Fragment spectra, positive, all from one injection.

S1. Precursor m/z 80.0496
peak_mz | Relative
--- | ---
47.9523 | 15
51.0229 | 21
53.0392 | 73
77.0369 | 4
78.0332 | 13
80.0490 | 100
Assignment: Composition C5H6N+; not identified further.
Annotated peaks: 80.0490 = precursor; 53.0392 = C4H5+ (loss of HCN); 51.0229 = C4H3+ (loss of CH3N)

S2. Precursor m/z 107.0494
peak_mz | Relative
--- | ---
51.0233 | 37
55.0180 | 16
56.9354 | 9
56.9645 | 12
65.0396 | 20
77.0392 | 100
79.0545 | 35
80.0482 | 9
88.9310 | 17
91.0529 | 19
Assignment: Composition C7H7O+; not identified further.
Annotated peaks: 79.0545 = C6H7+ (loss of CO); 77.0392 = C6H5+ (loss of CH2O); 65.0396 = C5H5+ (loss of C2H2O); 55.0180 = C3H3O+ (loss of C4H4); 51.0233 = C4H3+ (loss of C3H4O)

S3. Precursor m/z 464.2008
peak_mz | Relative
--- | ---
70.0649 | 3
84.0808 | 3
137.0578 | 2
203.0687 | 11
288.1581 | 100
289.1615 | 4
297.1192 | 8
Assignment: Unknown.

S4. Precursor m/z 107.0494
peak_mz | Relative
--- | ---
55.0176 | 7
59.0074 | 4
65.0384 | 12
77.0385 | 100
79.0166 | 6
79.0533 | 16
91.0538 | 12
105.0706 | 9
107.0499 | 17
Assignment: Composition C7H7O+; not identified further.
Annotated peaks: 107.0499 = precursor; 79.0533 = C6H7+ (loss of CO); 79.0166 = C5H3O+ (loss of C2H4); 77.0385 = C6H5+ (loss of CH2O); 65.0384 = C5H5+ (loss of C2H2O); 55.0176 = C3H3O+ (loss of C4H4)

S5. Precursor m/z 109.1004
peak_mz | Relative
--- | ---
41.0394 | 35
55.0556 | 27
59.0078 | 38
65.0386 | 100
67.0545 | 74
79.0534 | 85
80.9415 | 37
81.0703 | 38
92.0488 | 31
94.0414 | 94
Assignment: Composition C8H13+; not identified further.
Annotated peaks: 81.0703 = C6H9+ (loss of C2H4); 79.0534 = C6H7+ (loss of C2H6); 67.0545 = C5H7+ (loss of C3H6); 65.0386 = C5H5+ (loss of C3H8); 41.0394 = C3H5+ (loss of C5H8)

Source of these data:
Species: Homo sapiens
MS platform: 6545 Q-TOF LC/MS
Dataset: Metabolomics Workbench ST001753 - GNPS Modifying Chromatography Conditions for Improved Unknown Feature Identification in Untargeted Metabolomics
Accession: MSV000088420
